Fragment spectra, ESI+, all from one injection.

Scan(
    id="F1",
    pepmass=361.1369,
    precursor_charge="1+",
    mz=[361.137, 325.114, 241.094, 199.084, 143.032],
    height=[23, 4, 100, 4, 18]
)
C16H22N2NaO6+; most likely C16H22N2O6 as [M+Na]+. No structure assigned. Retention time: 0.6 min.
Ranked candidates for C16H22N2O6 [M+Na]+: O=CC(NCCc1c[nH]c2ccc(O)cc12)C(O)C(O)C(O)CO (in silico) (0.14) | OCC1OC(NCCc2c[nH]c3ccc(O)cc23)C(O)C(O)C1O (in silico) (0.03) | not listed (0.83)
Peak assignments: 361.137 C16H22N2NaO6+ precursor | 241.094 C12H14N2NaO2+ | 199.084 C10H12N2NaO+ | 143.032 C4H8NaO4+

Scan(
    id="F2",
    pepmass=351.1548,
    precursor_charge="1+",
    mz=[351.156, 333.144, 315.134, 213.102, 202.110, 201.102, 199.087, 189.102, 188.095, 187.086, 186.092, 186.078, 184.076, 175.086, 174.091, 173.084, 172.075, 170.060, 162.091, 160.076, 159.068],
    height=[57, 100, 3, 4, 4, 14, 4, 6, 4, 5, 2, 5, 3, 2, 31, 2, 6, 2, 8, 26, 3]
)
Tentative composition C17H23N2O6+. Retention time: 0.6 min.
Peak assignments: 351.156 C17H23N2O6+ precursor | 333.144 C17H21N2O5+ (H2O lost) | 213.102 C13H13N2O+ | 201.102 C12H13N2O+ | 189.102 C11H13N2O+ | 187.086 C11H11N2O+ | 174.091 C11H12NO+ | 172.075 C11H10NO+ | 162.091 C10H12NO+ | 160.076 C10H10NO+

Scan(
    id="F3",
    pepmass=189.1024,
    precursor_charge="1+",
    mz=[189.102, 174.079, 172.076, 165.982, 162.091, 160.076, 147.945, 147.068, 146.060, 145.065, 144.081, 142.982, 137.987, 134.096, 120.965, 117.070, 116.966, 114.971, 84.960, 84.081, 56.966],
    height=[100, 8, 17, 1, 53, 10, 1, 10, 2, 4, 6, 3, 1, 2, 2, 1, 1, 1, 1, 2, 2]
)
The ion is C11H13N2O+. Retention time: 0.6 min.
Peak assignments: 189.102 C11H13N2O+ precursor | 174.079 C10H10N2O+• | 172.076 C11H10NO+ (NH3 lost) | 162.091 C10H12NO+ (HCN lost) | 160.076 C10H10NO+ (CH3N lost) | 147.068 C9H9NO+• | 145.065 C10H9O+ (CH4N2 lost) | 144.081 C10H10N+ (CH3NO lost) | 134.096 C9H12N+ (C2HNO lost)

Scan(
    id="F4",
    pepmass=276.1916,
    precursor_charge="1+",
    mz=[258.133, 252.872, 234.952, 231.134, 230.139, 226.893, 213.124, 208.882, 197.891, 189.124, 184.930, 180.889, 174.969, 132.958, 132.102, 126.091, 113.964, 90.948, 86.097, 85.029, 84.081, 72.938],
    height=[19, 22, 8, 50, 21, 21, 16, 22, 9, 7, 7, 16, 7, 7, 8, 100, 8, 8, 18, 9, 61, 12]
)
The ion is C12H26N3O4+. Retention time: 0.7 min.
Peak assignments: 231.134 C10H19N2O4+ (C2H7N lost) | 230.139 C11H20NO4+ (CH6N2 lost) | 213.124 C10H17N2O3+ (C2H9NO lost) | 189.124 C8H17N2O3+ (C4H9NO lost) | 132.102 C6H14NO2+ | 126.091 C7H12NO+ | 86.097 C5H12N+ | 85.029 C4H5O2+ | 84.081 C5H10N+

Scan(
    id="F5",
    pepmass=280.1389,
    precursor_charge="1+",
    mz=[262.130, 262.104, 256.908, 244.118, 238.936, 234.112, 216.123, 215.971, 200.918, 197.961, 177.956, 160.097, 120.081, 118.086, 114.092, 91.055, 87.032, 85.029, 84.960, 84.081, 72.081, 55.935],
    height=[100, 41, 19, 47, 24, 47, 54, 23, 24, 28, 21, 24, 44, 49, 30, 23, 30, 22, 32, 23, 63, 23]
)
The ion is C11H22NO7+. Retention time: 0.8 min.
Ranked candidates for C11H21NO7 [M+H]+: N-(1-deoxy-fructopyranos-1-yl)-valine betaine, CC(C)C(NCC1(O)OCC(O)C(O)C1O)C(=O)O (0.08) | CC(C)C(NCC(=O)C(O)C(O)C(O)CO)C(=O)O (0.05) | Fructosyl valine, CC(C)C(NC1(CO)OC(CO)C(O)C1O)C(=O)O (0.04) | not listed (0.83)
Peak assignments: 262.130 C11H20NO6+ (H2O lost) | 244.118 C11H18NO5+ (2 H2O lost) | 216.123 C10H18NO4+ (CH2O2 + H2O lost) | 160.097 C7H14NO3+ | 120.081 C8H10N+ | 118.086 C5H12NO2+ | 114.092 C6H12NO+ | 91.055 C7H7+ | 85.029 C4H5O2+ | 84.081 C5H10N+ | 72.081 C4H10N+

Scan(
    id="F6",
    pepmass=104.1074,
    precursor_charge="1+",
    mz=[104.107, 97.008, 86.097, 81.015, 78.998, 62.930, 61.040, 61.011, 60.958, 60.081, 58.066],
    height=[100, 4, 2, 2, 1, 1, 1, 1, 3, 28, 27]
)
The ion is C5H14NO+. Retention time: 0.8 min.
Peak assignments: 104.107 C5H14NO+ precursor | 86.097 C5H12N+ (H2O lost) | 60.081 C3H10N+ (C2H4O lost) | 58.066 C3H8N+ (C2H6O lost)

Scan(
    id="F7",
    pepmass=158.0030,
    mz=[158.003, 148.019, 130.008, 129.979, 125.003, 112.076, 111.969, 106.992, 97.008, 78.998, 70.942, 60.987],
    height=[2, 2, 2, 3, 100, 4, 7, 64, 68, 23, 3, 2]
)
No confident match or formula. Retention time: 1.1 min.

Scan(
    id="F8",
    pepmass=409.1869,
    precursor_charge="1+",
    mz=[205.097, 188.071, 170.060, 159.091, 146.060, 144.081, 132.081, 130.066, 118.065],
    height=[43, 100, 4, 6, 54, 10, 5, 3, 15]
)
The ion is C22H25N4O4+. Retention time: 1.2 min.
Ranked candidates for C11H12N2O2 [2M+H]+: Tryptophan, NC(Cc1c[nH]c2ccccc12)C(=O)O (0.30) | not listed (0.70)
Peak assignments: 205.097 C11H13N2O2+ | 188.071 C11H10NO2+ | 159.091 C10H11N2+ | 146.060 C9H8NO+ | 144.081 C10H10N+ | 132.081 C9H10N+ | 118.065 C8H8N+

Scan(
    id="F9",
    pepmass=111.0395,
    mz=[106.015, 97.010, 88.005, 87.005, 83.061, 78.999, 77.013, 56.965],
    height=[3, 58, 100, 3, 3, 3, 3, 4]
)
Unassigned. Retention time: 1.3 min.

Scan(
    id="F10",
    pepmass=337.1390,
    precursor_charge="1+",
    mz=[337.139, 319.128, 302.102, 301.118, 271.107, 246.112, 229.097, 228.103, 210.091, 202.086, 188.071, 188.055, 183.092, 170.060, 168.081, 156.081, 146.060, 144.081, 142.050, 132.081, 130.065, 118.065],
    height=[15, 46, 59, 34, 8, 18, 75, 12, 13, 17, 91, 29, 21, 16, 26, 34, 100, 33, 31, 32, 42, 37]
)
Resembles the [M+H]+ spectrum of 1-beta-D-Glucopyranosyl-L-tryptophan (NC(Cc1cn(C2OC(CO)C(O)C(O)C2O)c2ccccc12)C(=O)O, m/z 367.1500); the precursor differs by -CH2O. That gives C16H20N2O6 ([M+H]+). Treat the relationship as a lead only. Retention time: 1.3 min.
Peak assignments: 337.139 C16H21N2O6+ precursor | 302.102 C16H16NO5+ (H2O + NH3 lost) | 229.097 C13H13N2O2+ | 228.103 C14H14NO2+ | 202.086 C12H12NO2+ | 188.071 C11H10NO2+ | 188.055 C7H10NO5+ | 183.092 C12H11N2+ | 170.060 C11H8NO+ | 168.081 C12H10N+ | 156.081 C11H10N+ | 146.060 C9H8NO+ | 144.081 C10H10N+ | 142.050 C6H8NO3+ | 132.081 C9H10N+ | 130.065 C9H8N+ | 118.065 C8H8N+

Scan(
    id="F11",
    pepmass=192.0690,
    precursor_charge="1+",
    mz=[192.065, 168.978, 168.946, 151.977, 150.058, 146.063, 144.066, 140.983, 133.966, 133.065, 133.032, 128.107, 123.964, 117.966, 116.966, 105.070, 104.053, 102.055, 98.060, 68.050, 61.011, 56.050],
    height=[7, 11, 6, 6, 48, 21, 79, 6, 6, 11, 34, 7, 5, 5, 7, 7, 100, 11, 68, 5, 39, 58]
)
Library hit: N-acetyl-dl-methionine; C7H13NO3S; [M+H]+; CSCCC(NC(C)=O)C(=O)O. Could also be CCCC(=O)NC(CS)C(=O)O. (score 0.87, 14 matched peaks). Retention time: 1.5 min.
Peak assignments: 150.058 C5H12NO2S+ (C2H2O lost) | 146.063 C6H12NOS+ (CH2O2 lost) | 144.066 C6H10NO3+ (CH4S lost) | 133.032 C5H9O2S+ (C2H5NO lost) | 104.053 C4H10NS+ (C3H4O3 lost) | 102.055 C4H8NO2+ (C3H6OS lost) | 98.060 C5H8NO+ (C2H6O2S lost) | 68.050 C4H6N+ | 61.011 C2H5S+ | 56.050 C3H6N+

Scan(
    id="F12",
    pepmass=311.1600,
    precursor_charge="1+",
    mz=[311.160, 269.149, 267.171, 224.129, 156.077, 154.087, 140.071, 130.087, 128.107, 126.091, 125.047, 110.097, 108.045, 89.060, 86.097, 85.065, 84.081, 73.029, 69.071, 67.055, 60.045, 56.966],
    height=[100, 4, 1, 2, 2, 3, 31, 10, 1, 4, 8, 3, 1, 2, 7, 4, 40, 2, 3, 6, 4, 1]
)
C15H23N2O5+; most likely C15H22N2O5 as [M+H]+. No structure assigned. Retention time: 1.5 min.
Ranked candidates for C15H22N2O5 [M+H]+: COc1cn(CCCCC(NC(C)=O)C(=O)O)c(C)cc1=O (in silico) (0.07) | CCc1c(O)c(=O)ccn1CCCCC(NC(C)=O)C(=O)O (in silico) (0.03) | not listed (0.90)
Peak assignments: 311.160 C15H23N2O5+ precursor | 224.129 C12H18NO3+ (C3H5NO2 lost) | 154.087 C8H12NO2+ | 140.071 C7H10NO2+ | 130.087 C6H12NO2+ | 126.091 C7H12NO+ | 125.047 C6H7NO2+• | 110.097 C7H12N+ | 89.060 C4H9O2+ | 86.097 C5H12N+ | 85.065 C5H9O+ | 84.081 C5H10N+ | 73.029 C3H5O2+ | 69.071 C5H9+ | 67.055 C5H7+ | 60.045 C2H6NO+

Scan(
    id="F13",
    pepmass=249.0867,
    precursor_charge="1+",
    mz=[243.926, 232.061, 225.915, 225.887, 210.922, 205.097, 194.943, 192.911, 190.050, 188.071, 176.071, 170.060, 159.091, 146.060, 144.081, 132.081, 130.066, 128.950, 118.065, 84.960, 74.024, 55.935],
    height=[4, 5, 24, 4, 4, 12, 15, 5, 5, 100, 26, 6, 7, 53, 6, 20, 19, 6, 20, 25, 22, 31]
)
C12H13N2O4+; most likely C12H12N2O4 as [M+H]+. No structure assigned. Retention time: 1.7 min.
Ranked candidates for C12H12N2O4 [M+H]+: 2-(carboxyamino)-3-(1H-indol-3-yl)propanoic acid, O=C(O)NC(Cc1c[nH]c2ccccc12)C(=O)O (0.11) | 3-(2-amino-2-carboxyethyl)indole-1-carboxylic acid, NC(Cc1cn(C(=O)O)c2ccccc12)C(=O)O (0.03) | not listed (0.86)
Peak assignments: 232.061 C12H10NO4+ (NH3 lost) | 205.097 C11H13N2O2+ (CO2 lost) | 190.050 C10H8NO3+ (C2H5NO lost) | 188.071 C11H10NO2+ (CH3NO2 lost) | 176.071 C10H10NO2+ (C2H3NO2 lost) | 170.060 C11H8NO+ (CH5NO3 lost) | 159.091 C10H11N2+ (C2H2O4 lost) | 146.060 C9H8NO+ | 144.081 C10H10N+ | 132.081 C9H10N+ | 130.066 C9H8N+ | 118.065 C8H8N+ | 74.024 C2H4NO2+

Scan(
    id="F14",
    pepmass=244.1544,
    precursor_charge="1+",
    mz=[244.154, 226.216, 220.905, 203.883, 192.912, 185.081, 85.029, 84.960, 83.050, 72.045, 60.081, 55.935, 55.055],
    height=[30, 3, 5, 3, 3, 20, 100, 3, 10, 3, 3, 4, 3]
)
C12H22NO4, seen as [M]+: CAR 5:1. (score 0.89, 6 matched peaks). Retention time: 1.7 min.
Peak assignments: 244.154 C12H22NO4+ precursor | 185.081 C9H13O4+ (C3H9N lost) | 85.029 C4H5O2+ | 83.050 C5H7O+ | 60.081 C3H10N+ | 55.055 C4H7+

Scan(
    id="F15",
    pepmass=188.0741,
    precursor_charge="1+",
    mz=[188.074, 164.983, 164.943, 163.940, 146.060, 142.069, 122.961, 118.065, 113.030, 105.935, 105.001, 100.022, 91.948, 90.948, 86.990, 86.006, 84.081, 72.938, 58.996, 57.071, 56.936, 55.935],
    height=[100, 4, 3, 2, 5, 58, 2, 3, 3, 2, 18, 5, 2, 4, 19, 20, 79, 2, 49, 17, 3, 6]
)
C8H14NO2S+; most likely C8H13NO2S as [M+H]+. No structure assigned. Retention time: 2.1 min.
Ranked candidates for C8H13NO2S [M+H]+: 2-butan-2-yl-4,5-dihydro-1,3-thiazole-4-carboxylic acid, CCC(C)C1=NC(C(=O)O)CS1 (0.34) | CCCCC1=NC(C(=O)O)CS1 (in silico) (0.11) | not listed (0.55)
Peak assignments: 188.074 C8H14NO2S+ precursor | 142.069 C7H12NS+ (CH2O2 lost) | 118.065 C8H8N+ (H6O2S lost) | 105.001 C3H5O2S+ (C5H9N lost) | 100.022 C4H6NS+ (C4H8O2 lost) | 86.990 C3H3OS+ | 86.006 C3H4NS+ | 84.081 C5H10N+ | 58.996 C2H3S+ | 57.071 C4H9+

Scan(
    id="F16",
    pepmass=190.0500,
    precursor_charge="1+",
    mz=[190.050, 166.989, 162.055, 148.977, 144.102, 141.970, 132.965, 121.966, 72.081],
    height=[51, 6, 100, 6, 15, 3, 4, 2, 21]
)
C10H8NO3+; most likely C10H7NO3 as [M+H]+. No structure assigned. Retention time: 2.2 min.
Ranked candidates for C10H7NO3 [M+H]+: Kynurenic acid, O=C(O)c1cc(=O)c2ccccc2[nH]1 (0.30) | 8-hydroxy-2-quinolinecarboxylic acid, O=C(O)c1ccc2cccc(O)c2n1 (0.05) | not listed (0.65)
Peak assignments: 190.050 C10H8NO3+ precursor | 162.055 C9H8NO2+ (CO lost)

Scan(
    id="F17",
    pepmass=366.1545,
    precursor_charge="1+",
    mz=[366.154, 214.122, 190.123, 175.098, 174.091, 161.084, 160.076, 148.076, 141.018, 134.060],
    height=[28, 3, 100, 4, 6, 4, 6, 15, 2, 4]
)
C18H24NO7+; most likely C18H23NO7 as [M+H]+. No structure assigned. Retention time: 2.3 min.
Peak assignments: 366.154 C18H24NO7+ precursor | 190.123 C12H16NO+ | 175.098 C8H15O4+ | 174.091 C11H12NO+ | 160.076 C10H10NO+ | 148.076 C9H10NO+

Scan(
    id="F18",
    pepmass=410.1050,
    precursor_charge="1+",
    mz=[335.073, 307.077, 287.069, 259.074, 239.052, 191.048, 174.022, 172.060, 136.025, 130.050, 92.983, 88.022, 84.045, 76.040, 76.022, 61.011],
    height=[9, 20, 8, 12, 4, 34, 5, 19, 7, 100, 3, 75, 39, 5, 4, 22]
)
C14H24N3O7S2+; most likely C14H23N3O7S2 as [M+H]+. No structure assigned. Likely class: Carboxylic acids and derivatives. Retention time: 2.5 min.
Ranked candidates for C14H23N3O7S2 [M+H]+: CSCSCC(NC(=O)CCC(NC(C)=O)C(=O)O)C(=O)NCC(=O)O (in silico) (0.21) | CSCSCC(NC(=O)C(CCC(=O)O)NC(C)=O)C(=O)NCC(=O)O (0.08) | not listed (0.71)
Peak assignments: 335.073 C12H19N2O5S2+ (C2H5NO2 lost) | 172.060 C7H10NO4+ | 130.050 C5H8NO3+ | 88.022 C3H6NS+ | 84.045 C4H6NO+ | 76.040 C2H6NO2+ | 76.022 C2H6NS+ | 61.011 C2H5S+

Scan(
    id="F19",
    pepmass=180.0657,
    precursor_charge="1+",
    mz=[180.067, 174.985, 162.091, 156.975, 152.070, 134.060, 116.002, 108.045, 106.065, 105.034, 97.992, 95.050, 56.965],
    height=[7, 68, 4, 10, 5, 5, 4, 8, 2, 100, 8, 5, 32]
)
The ion is C9H10NO3+. Retention time: 2.6 min.
Peak assignments: 180.067 C9H10NO3+ precursor | 152.070 C8H10NO2+ (CO lost) | 134.060 C8H8NO+ (CH2O2 lost) | 108.045 C6H6NO+ (C3H4O2 lost) | 105.034 C7H5O+ (C2H5NO2 lost) | 95.050 C6H7O+ (C3H3NO2 lost)

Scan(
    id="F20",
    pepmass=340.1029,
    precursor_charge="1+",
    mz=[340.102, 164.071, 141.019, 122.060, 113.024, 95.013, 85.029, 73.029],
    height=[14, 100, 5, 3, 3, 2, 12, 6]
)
The ion is C15H18NO8+. Retention time: 2.9 min.
Peak assignments: 340.102 C15H18NO8+ precursor | 164.071 C9H10NO2+ | 141.019 C6H5O4+ | 85.029 C4H5O2+ | 73.029 C3H5O2+

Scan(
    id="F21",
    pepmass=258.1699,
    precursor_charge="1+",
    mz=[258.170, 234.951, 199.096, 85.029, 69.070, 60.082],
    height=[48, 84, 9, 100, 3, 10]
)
[M+H]+ of CAR 6:1, C13H23NO4 (rule-based lipid annotation). Retention time: 2.9 min.
Peak assignments: 258.170 C13H24NO4+ precursor | 199.096 C10H15O4+ (C3H9N lost) | 85.029 C4H5O2+ | 60.082 C3H10N+

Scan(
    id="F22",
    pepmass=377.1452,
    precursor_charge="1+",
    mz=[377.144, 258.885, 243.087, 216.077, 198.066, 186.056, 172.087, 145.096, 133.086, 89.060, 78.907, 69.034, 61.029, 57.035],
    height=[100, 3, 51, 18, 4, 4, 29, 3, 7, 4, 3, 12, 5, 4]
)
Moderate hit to Riboflavin, Cc1cc2nc3c(=O)[nH]c(=O)nc-3n(CC(O)C(O)C(O)CO)c2cc1C; C17H20N4O6 as [M+H]+. The formula is firmer than the structure. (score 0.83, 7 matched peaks). Retention time: 3.0 min.
Peak assignments: 377.144 C17H21N4O6+ precursor | 216.077 C11H10N3O2+ | 198.066 C11H8N3O+ | 172.087 C10H10N3+ | 69.034 C4H5O+ | 61.029 C2H5O2+ | 57.035 C3H5O+

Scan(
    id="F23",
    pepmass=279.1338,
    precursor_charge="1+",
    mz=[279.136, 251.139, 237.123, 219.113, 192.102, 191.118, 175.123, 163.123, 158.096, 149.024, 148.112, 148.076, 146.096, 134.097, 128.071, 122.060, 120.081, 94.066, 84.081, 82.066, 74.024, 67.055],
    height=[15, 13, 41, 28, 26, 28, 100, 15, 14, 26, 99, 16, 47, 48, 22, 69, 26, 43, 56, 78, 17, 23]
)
Tentative composition C14H19N2O4+. Retention time: 3.0 min.
Peak assignments: 279.136 C14H19N2O4+ precursor | 251.139 C13H19N2O3+ (CO lost) | 237.123 C12H17N2O3+ (C2H2O lost) | 219.113 C12H15N2O2+ (C2H4O2 lost) | 192.102 C11H14NO2+ (C3H5NO2 lost) | 191.118 C11H15N2O+ (C3H4O3 lost) | 175.123 C11H15N2+ | 163.123 C10H15N2+ | 158.096 C11H12N+ | 149.024 C8H5O3+ | 148.112 C10H14N+ | 148.076 C9H10NO+ | 146.096 C10H12N+ | 134.097 C9H12N+ | 128.071 C6H10NO2+ | 122.060 C7H8NO+ | 120.081 C8H10N+ | 94.066 C6H8N+ | 84.081 C5H10N+ | 82.066 C5H8N+ | 74.024 C2H4NO2+ | 67.055 C5H7+

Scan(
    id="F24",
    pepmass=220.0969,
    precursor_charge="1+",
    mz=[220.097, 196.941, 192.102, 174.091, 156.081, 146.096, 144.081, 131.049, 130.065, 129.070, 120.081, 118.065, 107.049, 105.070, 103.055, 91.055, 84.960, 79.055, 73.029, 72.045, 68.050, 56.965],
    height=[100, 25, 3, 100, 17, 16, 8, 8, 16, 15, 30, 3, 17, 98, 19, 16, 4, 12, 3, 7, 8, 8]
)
The ion is C12H14NO3+. Likely class: Carboxylic acids and derivatives. Retention time: 3.4 min.
Peak assignments: 220.097 C12H14NO3+ precursor | 174.091 C11H12NO+ (CH2O2 lost) | 156.081 C11H10N+ (CH2O2 + H2O lost) | 146.096 C10H12N+ (C2H2O3 lost) | 144.081 C10H10N+ (C2H4O3 lost) | 131.049 C9H7O+ (C3H7NO2 lost) | 130.065 C9H8N+ (C3H6O3 lost) | 129.070 C10H9+ (C2H5NO3 lost) | 120.081 C8H10N+ | 107.049 C7H7O+ | 105.070 C8H9+ | 103.055 C8H7+ | 91.055 C7H7+ | 79.055 C6H7+ | 72.045 C3H6NO+ | 68.050 C4H6N+

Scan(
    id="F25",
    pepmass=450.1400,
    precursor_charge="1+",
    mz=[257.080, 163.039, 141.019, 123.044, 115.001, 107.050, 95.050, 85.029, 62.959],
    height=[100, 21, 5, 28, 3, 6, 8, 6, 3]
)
C21H24NO10+; most likely C21H20O10 as [M+NH4]+. No structure assigned. Retention time: 3.5 min.
Ranked candidates for C21H20O10 [M+NH4]+: O=C1c2ccc(O)cc2OCC1c1ccc(OC2OC(C(=O)O)C(O)C(O)C2O)cc1 (in silico) (0.18) | Dihydrodaidzein 7-O-glucuronide, O=C1c2ccc(OC3OC(C(=O)O)C(O)C(O)C3O)cc2OCC1c1ccc(O)cc1 (0.11) | not listed (0.71)
Peak assignments: 257.080 C15H13O4+ | 163.039 C9H7O3+ | 141.019 C6H5O4+ | 123.044 C7H7O2+ | 107.050 C7H7O+ | 95.050 C6H7O+ | 85.029 C4H5O2+

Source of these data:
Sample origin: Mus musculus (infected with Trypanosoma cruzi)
Mass spectrometer: Q Exactive
Health: acute Chagas disease
Treatment: benznidazole
Method: polar C18, positive mode, Q Exactive
Extract: methanol (100%)
Latitude and longitude as deposited: 35.19 N, 97.44 W
Material: blood plasma
Dataset: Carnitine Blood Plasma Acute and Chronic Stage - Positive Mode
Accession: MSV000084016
